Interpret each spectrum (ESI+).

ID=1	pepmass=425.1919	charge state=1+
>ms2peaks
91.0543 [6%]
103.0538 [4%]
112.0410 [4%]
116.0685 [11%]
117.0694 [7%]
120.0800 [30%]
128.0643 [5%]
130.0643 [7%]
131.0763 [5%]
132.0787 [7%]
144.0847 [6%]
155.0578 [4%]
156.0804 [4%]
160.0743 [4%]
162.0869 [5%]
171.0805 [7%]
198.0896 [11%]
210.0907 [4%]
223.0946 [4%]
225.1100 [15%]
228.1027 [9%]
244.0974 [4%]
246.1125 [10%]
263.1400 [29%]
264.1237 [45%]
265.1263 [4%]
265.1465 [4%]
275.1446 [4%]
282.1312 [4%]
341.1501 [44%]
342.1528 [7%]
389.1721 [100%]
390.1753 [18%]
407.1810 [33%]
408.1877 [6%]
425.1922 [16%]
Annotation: Likely formula C20H28N2O8 ([M+H]+, ion C20H29N2O8+). Class: Carboxylic acids and derivatives. Confidence 0.96. Retention time: 2.7 min.
Peaks:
  91.0543 C7H7+
  117.0694 C9H9+
  120.0800 C8H10N+
  130.0643 C9H8N+
  156.0804 C11H10N+
  171.0805 C12H11O+
  198.0896 C13H12NO+
  223.0946 C12H15O4+
  225.1100 C12H17O4+
  228.1027 C14H14NO2+
  244.0974 C14H14NO3+
  246.1125 C14H16NO3+
  263.1400 C14H19N2O3+
  264.1237 C14H18NO4+
  282.1312 C14H20NO5+
  341.1501 C19H21N2O4+
  389.1721 C20H25N2O6+
  407.1810 C20H27N2O7+
  425.1922 C20H29N2O8+ precursor
Structure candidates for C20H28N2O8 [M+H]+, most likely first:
  O=C(CNC(Cc1ccccc1)C(=O)N1CCCC1C(=O)O)C(O)C(O)C(O)CO (in silico), p=0.11
  O=C(O)C1CCCN1C(=O)C(Cc1ccccc1)NCC1(O)OC(CO)C(O)C1O (in silico), p=0.04
  something else, p=0.85

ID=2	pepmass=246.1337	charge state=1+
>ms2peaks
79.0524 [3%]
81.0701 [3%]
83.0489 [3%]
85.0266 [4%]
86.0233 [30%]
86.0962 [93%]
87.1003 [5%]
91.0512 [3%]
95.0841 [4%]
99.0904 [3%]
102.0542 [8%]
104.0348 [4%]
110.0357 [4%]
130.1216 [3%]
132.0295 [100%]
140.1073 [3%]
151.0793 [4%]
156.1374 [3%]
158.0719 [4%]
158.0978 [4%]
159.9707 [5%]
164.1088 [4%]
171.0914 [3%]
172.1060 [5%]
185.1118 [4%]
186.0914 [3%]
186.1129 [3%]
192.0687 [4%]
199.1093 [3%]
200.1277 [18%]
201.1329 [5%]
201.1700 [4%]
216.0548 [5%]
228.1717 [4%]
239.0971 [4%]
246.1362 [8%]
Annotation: Likely formula C11H19NO5 ([M+H]+, ion C11H20NO5+). Class: Carboxylic acids and derivatives. Confidence 0.93. Retention time: 2.7 min.
Peaks:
  86.0233 C3H4NO2+
  86.0962 C5H12N+
  95.0841 C7H11+
  102.0542 C4H8NO2+
  104.0348 C3H6NO3+
  132.0295 C4H6NO4+
  200.1277 C10H18NO3+
Structure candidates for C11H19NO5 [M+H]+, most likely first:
  CCCCCC(=O)CC(NCC(=O)O)C(=O)O (in silico), p=0.20
  something else, p=0.80

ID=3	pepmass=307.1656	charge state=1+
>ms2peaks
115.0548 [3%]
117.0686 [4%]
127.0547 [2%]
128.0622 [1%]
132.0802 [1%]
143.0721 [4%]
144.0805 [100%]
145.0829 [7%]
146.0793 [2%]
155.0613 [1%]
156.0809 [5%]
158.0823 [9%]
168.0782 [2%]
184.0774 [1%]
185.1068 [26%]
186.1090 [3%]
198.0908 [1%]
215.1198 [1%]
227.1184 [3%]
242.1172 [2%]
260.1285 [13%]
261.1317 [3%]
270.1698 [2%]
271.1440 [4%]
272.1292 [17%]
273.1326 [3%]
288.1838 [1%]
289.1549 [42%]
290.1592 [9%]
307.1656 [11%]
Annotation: Likely formula C16H22N2O4 ([M+H]+, ion C16H23N2O4+). Confidence 0.98. Retention time: 2.8 min.
Peaks:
  144.0805 C10H10N+
  156.0809 C11H10N+
  185.1068 C12H13N2+
  260.1285 C15H18NO3+
  272.1292 C16H18NO3+
  289.1549 C16H21N2O3+
  307.1656 C16H23N2O4+ precursor

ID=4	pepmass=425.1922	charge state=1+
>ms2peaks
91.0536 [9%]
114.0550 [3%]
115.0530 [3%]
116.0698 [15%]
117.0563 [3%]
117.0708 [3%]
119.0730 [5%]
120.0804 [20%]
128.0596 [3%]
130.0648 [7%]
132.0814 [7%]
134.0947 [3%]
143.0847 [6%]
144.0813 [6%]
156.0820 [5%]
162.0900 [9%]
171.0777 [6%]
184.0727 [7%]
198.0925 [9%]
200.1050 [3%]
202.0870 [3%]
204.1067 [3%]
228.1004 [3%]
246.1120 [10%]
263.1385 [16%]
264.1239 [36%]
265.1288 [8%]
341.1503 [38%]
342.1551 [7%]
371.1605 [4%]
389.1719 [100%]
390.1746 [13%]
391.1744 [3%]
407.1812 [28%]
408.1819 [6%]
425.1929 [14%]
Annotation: Likely formula C20H28N2O8 ([M+H]+, ion C20H29N2O8+). Class: Carboxylic acids and derivatives. Confidence 0.97. Retention time: 2.8 min.
Peaks:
  91.0536 C7H7+
  116.0698 C5H10NO2+
  120.0804 C8H10N+
  130.0648 C9H8N+
  132.0814 C9H10N+
  143.0847 C11H11+
  144.0813 C10H10N+
  162.0900 C10H12NO+
  198.0925 C13H12NO+
  246.1120 C14H16NO3+
  263.1385 C14H19N2O3+
  264.1239 C14H18NO4+
  341.1503 C19H21N2O4+
  389.1719 C20H25N2O6+
  407.1812 C20H27N2O7+
  425.1929 C20H29N2O8+ precursor
Structure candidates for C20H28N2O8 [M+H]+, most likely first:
  O=C(CNC(Cc1ccccc1)C(=O)N1CCCC1C(=O)O)C(O)C(O)C(O)CO (in silico), p=0.19
  O=C(O)C1CCCN1C(=O)C(Cc1ccccc1)NCC1(O)OC(CO)C(O)C1O (in silico), p=0.04
  something else, p=0.77

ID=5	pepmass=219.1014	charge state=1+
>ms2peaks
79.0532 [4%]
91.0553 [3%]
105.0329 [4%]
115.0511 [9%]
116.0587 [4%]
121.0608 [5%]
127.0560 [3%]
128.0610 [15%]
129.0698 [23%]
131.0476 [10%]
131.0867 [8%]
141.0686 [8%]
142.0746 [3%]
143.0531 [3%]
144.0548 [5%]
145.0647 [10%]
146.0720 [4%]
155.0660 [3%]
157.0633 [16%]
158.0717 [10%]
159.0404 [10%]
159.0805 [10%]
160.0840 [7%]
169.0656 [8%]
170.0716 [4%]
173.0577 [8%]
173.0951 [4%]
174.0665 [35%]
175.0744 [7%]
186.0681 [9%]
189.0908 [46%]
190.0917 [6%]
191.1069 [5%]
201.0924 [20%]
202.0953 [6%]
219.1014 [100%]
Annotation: Ion formula C13H15O3+; adduct and structure open. Confidence 1.00. Retention time: 2.8 min.
Peaks:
  79.0532 C6H7+
  105.0329 C7H5O+
  128.0610 C10H8+•
  129.0698 C10H9+
  131.0476 C9H7O+
  141.0686 C11H9+
  145.0647 C10H9O+
  157.0633 C11H9O+
  158.0717 C11H10O+•
  159.0805 C11H11O+
  169.0656 C12H9O+
  173.0951 C12H13O+
  174.0665 C11H10O2+•
  175.0744 C11H11O2+
  186.0681 C12H10O2+•
  189.0908 C12H13O2+
  191.1069 C12H15O2+
  219.1014 C13H15O3+ precursor

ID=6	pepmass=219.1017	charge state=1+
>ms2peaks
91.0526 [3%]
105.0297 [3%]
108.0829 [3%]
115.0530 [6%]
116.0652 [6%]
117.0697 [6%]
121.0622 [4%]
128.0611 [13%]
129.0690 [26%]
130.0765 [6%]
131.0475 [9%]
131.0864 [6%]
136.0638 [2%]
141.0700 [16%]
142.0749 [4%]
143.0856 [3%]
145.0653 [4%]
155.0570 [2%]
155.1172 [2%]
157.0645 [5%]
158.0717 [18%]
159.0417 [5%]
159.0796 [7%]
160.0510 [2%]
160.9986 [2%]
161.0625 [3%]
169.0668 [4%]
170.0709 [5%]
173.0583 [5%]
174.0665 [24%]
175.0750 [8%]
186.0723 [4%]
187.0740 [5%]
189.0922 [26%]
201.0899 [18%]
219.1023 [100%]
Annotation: Ion formula C13H15O3+; adduct and structure open. Confidence 1.00. Retention time: 2.8 min.
Peaks:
  115.0530 C9H7+
  117.0697 C9H9+
  128.0611 C10H8+•
  129.0690 C10H9+
  130.0765 C10H10+•
  131.0864 C10H11+
  141.0700 C11H9+
  143.0856 C11H11+
  145.0653 C10H9O+
  157.0645 C11H9O+
  158.0717 C11H10O+•
  159.0796 C11H11O+
  173.0583 C11H9O2+
  174.0665 C11H10O2+•
  175.0750 C11H11O2+
  187.0740 C12H11O2+
  201.0899 C13H13O2+
  219.1023 C13H15O3+ precursor

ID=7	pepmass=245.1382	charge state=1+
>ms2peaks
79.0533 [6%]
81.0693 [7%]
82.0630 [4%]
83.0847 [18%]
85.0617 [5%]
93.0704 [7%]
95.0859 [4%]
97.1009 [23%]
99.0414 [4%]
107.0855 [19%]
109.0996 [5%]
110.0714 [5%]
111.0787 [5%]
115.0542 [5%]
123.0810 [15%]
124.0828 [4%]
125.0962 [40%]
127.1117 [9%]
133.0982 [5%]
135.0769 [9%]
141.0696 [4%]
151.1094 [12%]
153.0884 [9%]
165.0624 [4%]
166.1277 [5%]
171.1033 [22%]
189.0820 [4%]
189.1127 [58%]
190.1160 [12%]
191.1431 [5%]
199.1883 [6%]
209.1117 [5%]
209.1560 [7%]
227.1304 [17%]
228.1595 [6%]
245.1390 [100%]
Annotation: Ion formula C12H21O5+; adduct and structure open. Confidence 0.98. Retention time: 2.9 min.
Peaks:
  79.0533 C6H7+
  81.0693 C6H9+
  83.0847 C6H11+
  93.0704 C7H9+
  95.0859 C7H11+
  97.1009 C7H13+
  107.0855 C8H11+
  115.0542 C9H7+
  123.0810 C8H11O+
  125.0962 C8H13O+
  127.1117 C8H15O+
  141.0696 C11H9+
  189.1127 C9H17O4+
  245.1390 C12H21O5+ precursor

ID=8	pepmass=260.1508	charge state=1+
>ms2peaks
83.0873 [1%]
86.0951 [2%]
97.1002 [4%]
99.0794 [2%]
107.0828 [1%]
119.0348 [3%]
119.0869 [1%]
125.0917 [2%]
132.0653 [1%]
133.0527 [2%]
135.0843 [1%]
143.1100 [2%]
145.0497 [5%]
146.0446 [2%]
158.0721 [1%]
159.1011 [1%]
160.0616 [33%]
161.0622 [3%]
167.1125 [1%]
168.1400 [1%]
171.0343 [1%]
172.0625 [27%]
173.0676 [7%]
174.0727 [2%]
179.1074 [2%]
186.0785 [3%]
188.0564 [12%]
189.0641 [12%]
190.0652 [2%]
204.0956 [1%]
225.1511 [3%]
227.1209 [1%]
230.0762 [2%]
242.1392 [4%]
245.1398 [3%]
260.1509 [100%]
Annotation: C13H17N5O, [M+H]+: 1,N6-Hydroxy-epoxyoctenal-adenine or an isomer (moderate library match). CCCCCC(O)c1cnc2c3nc[nH]c3ncn12. Belongs to Imidazopyrimidines. Retention time: 2.9 min.
Peaks:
  119.0348 C5H3N4+
  145.0497 C7H5N4+
  160.0616 C7H6N5+
  188.0564 C8H6N5O+
  189.0641 C8H7N5O+•
  260.1509 C13H18N5O+ precursor

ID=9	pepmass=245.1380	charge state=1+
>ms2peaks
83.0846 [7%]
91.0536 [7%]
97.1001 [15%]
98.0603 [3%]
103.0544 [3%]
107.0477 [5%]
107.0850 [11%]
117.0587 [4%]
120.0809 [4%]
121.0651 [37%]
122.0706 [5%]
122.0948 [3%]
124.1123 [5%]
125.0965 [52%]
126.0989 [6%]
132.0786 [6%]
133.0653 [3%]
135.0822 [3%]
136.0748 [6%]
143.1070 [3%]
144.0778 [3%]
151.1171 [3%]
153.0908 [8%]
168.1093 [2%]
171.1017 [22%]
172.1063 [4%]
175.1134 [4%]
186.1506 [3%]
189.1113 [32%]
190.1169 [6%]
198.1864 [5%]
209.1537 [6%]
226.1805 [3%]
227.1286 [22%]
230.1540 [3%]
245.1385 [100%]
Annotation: Ion formula C12H21O5+; adduct and structure open. Confidence 0.99. Retention time: 2.9 min.
Peaks:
  83.0846 C6H11+
  91.0536 C7H7+
  97.1001 C7H13+
  103.0544 C8H7+
  107.0477 C7H7O+
  107.0850 C8H11+
  121.0651 C8H9O+
  125.0965 C8H13O+
  133.0653 C9H9O+
  143.1070 C8H15O2+
  153.0908 C9H13O2+
  171.1017 C9H15O3+
  189.1113 C9H17O4+
  227.1286 C12H19O4+
  245.1385 C12H21O5+ precursor

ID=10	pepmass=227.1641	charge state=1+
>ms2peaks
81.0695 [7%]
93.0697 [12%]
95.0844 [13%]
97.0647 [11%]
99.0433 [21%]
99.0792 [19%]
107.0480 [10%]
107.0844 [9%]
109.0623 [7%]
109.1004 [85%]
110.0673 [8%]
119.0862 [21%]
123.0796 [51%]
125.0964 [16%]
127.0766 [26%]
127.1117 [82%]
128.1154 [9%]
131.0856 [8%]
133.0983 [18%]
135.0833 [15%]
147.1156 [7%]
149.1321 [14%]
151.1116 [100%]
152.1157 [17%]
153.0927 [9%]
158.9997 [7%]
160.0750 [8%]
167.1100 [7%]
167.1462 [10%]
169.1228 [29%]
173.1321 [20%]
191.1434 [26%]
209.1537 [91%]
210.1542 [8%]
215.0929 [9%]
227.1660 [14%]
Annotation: Ion formula C13H23O3+; adduct and structure open. Confidence 1.00. Retention time: 3.0 min.
Peaks:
  81.0695 C6H9+
  93.0697 C7H9+
  95.0844 C7H11+
  97.0647 C6H9O+
  99.0433 C5H7O2+
  99.0792 C6H11O+
  107.0480 C7H7O+
  107.0844 C8H11+
  109.1004 C8H13+
  119.0862 C9H11+
  123.0796 C8H11O+
  125.0964 C8H13O+
  127.1117 C8H15O+
  131.0856 C10H11+
  147.1156 C11H15+
  149.1321 C11H17+
  151.1116 C10H15O+
  169.1228 C10H17O2+
  173.1321 C13H17+
  191.1434 C13H19O+
  209.1537 C13H21O2+
  227.1660 C13H23O3+ precursor

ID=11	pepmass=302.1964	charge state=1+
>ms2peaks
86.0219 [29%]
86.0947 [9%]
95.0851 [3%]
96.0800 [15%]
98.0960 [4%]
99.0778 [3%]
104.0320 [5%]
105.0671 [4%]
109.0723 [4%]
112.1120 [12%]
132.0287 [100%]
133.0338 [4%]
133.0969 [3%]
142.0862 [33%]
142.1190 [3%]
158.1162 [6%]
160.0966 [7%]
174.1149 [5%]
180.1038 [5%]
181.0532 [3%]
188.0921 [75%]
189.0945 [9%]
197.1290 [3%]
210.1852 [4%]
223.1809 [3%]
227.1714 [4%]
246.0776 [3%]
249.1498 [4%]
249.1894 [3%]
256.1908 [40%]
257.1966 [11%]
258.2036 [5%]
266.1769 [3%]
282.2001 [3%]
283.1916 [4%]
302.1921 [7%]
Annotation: Likely formula C15H27NO5 ([M+H]+, ion C15H28NO5+). Class: Carboxylic acids and derivatives. Confidence 0.96. Retention time: 3.0 min.
Peaks:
  96.0800 C6H10N+
  112.1120 C7H14N+
  132.0287 C4H6NO4+
  142.0862 C7H12NO2+
  158.1162 C8H16NO2+
  160.0966 C7H14NO3+
  188.0921 C8H14NO4+
  210.1852 C13H24NO+
  249.1498 C15H21O3+
  256.1908 C14H26NO3+
  302.1921 C15H28NO5+ precursor

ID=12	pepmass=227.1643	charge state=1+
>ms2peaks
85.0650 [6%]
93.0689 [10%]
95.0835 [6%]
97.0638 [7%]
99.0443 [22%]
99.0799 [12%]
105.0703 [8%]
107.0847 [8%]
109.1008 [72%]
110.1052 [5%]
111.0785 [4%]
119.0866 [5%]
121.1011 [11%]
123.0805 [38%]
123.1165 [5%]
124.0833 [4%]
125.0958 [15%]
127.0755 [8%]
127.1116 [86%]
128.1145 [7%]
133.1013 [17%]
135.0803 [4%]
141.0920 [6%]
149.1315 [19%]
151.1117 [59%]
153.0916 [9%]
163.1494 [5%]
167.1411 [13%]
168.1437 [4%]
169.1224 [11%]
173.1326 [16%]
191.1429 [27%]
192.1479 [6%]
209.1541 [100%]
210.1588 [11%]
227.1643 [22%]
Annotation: Ion formula C13H23O3+; adduct and structure open. May be an in-source fragment. Confidence 1.00. Retention time: 3.0 min.
Peaks:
  85.0650 C5H9O+
  93.0689 C7H9+
  97.0638 C6H9O+
  99.0443 C5H7O2+
  99.0799 C6H11O+
  105.0703 C8H9+
  107.0847 C8H11+
  109.1008 C8H13+
  121.1011 C9H13+
  123.0805 C8H11O+
  123.1165 C9H15+
  125.0958 C8H13O+
  127.0755 C7H11O2+
  127.1116 C8H15O+
  133.1013 C10H13+
  149.1315 C11H17+
  151.1117 C10H15O+
  153.0916 C9H13O2+
  169.1224 C10H17O2+
  173.1326 C13H17+
  191.1429 C13H19O+
  209.1541 C13H21O2+
  227.1643 C13H23O3+ precursor

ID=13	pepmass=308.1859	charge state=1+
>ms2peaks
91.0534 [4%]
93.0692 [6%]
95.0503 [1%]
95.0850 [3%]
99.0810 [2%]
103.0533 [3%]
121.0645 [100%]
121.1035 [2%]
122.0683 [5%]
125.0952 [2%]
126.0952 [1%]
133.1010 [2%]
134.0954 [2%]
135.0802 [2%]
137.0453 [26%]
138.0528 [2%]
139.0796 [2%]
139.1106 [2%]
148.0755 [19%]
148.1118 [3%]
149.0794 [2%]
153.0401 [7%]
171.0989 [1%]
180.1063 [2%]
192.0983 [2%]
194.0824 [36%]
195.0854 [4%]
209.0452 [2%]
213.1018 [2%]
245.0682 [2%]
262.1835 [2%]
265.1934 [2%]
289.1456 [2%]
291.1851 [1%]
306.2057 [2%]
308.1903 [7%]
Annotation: Likely formula C17H25NO4 ([M+H]+, ion C17H26NO4+). Class: Carboxylic acids and derivatives. Confidence 0.95. Retention time: 3.0 min.
Peaks:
  93.0692 C7H9+
  121.0645 C8H9O+
  148.0755 C9H10NO+
Structure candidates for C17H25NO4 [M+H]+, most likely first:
  CCCCCC(=O)CC(NCCc1ccc(O)cc1)C(=O)O (in silico), p=0.17
  something else, p=0.83

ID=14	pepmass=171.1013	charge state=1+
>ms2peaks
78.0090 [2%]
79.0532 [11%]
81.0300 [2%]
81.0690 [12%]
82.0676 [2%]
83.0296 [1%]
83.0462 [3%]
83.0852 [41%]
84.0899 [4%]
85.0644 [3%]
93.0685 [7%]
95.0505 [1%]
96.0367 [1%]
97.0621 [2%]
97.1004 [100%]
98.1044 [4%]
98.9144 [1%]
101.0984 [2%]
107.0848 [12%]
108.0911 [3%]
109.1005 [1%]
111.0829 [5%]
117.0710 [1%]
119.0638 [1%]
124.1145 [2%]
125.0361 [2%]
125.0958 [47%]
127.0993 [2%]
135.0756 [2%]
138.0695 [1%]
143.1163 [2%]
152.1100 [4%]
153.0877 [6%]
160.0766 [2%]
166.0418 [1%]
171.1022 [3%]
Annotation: Ion formula C9H15O3+; adduct and structure open. Confidence 1.00. Retention time: 3.0 min.
Peaks:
  79.0532 C6H7+
  81.0690 C6H9+
  83.0852 C6H11+
  93.0685 C7H9+
  97.1004 C7H13+
  107.0848 C8H11+
  125.0958 C8H13O+
  171.1022 C9H15O3+ precursor

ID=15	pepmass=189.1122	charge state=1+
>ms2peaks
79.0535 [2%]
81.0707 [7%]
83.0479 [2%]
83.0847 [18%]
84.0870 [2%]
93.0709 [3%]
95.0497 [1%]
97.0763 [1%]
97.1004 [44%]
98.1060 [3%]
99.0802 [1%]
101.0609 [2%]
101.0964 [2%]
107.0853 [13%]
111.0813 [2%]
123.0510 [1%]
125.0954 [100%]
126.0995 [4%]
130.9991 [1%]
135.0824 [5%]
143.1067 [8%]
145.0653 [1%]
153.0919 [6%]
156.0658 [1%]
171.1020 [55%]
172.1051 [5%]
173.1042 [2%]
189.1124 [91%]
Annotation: [M+H]+ of Azelaic acid (C9H16O4); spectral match. O=C(O)CCCCCCCC(=O)O. Belongs to Lipids and lipid-like molecules > Fatty Acyls. Retention time: 3.0 min.
Peaks:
  83.0847 C6H11+
  97.1004 C7H13+
  107.0853 C8H11+
  125.0954 C8H13O+
  143.1067 C8H15O2+
  153.0919 C9H13O2+
  171.1020 C9H15O3+
  189.1124 C9H17O4+ precursor

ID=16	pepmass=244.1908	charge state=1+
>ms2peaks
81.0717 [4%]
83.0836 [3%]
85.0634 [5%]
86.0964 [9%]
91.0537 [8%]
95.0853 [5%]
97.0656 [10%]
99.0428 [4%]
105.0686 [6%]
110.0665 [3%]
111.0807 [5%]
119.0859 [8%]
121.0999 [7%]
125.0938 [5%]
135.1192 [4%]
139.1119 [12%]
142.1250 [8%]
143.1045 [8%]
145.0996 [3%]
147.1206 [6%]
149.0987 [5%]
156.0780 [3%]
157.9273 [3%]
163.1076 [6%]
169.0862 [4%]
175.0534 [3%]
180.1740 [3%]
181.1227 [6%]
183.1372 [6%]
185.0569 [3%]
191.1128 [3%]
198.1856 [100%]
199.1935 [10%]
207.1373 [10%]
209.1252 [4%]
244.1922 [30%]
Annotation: Likely formula C13H25NO3 ([M+H]+, ion C13H26NO3+). Class: Carboxylic acids and derivatives. Confidence 0.93. Retention time: 3.0 min.
Peaks:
  85.0634 C5H9O+
  86.0964 C5H12N+
  91.0537 C7H7+
  95.0853 C7H11+
  97.0656 C6H9O+
  99.0428 C5H7O2+
  105.0686 C8H9+
  111.0807 C7H11O+
  119.0859 C9H11+
  121.0999 C9H13+
  139.1119 C9H15O+
  181.1227 C11H17O2+
  183.1372 C11H19O2+
  198.1856 C12H24NO+
  244.1922 C13H26NO3+ precursor

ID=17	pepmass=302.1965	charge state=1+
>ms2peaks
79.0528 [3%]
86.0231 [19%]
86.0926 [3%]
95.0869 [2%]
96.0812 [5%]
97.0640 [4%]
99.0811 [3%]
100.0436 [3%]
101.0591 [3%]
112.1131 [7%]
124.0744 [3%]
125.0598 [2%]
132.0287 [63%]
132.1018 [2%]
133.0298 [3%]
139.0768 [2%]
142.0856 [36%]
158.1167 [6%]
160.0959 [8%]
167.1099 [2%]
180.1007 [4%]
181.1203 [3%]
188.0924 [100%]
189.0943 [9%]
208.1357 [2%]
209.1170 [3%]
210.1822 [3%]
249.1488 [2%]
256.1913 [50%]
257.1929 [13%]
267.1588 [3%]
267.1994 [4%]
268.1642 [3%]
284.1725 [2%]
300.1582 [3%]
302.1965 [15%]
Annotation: Likely formula C15H27NO5 ([M+H]+, ion C15H28NO5+). Class: Carboxylic acids and derivatives. Confidence 0.97. Retention time: 3.1 min.
Peaks:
  86.0231 C3H4NO2+
  96.0812 C6H10N+
  97.0640 C6H9O+
  112.1131 C7H14N+
  132.0287 C4H6NO4+
  142.0856 C7H12NO2+
  158.1167 C8H16NO2+
  160.0959 C7H14NO3+
  188.0924 C8H14NO4+
  256.1913 C14H26NO3+
  302.1965 C15H28NO5+ precursor

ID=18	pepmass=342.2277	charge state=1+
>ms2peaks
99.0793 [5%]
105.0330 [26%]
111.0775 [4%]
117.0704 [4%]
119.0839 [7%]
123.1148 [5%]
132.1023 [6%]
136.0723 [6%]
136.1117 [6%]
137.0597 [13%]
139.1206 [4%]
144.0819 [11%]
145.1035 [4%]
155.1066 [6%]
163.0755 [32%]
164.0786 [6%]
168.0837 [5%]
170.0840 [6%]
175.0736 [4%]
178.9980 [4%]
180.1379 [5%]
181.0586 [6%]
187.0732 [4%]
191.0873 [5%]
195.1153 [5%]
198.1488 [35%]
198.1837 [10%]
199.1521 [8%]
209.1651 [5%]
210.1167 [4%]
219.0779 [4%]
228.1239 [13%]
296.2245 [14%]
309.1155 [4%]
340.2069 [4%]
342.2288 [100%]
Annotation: Tentative composition C18H32NO5+. Confidence 0.83. Retention time: 3.1 min.
Peaks:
  99.0793 C6H11O+
  105.0330 C7H5O+
  117.0704 C9H9+
  132.1023 C6H14NO2+
  136.1117 C9H14N+
  137.0597 C8H9O2+
  155.1066 C9H15O2+
  163.0755 C10H11O2+
  180.1379 C11H18NO+
  195.1153 C15H15+
  198.1488 C11H20NO2+
  198.1837 C12H24NO+
  228.1239 C11H18NO4+
  342.2288 C18H32NO5+ precursor

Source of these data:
Source: Homo sapiens
MS platform: maXis
Preparation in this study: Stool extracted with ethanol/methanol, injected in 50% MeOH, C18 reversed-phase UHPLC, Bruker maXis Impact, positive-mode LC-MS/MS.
Sample metadata: material: stool; extract: ethanol extraction; recent antibiotic use: <6 months
Dataset: CMI - UVA Fecal Metabolomics 10.11.2018
Tags: CMI, GNPS, Fecal, Metabolomics
Accession: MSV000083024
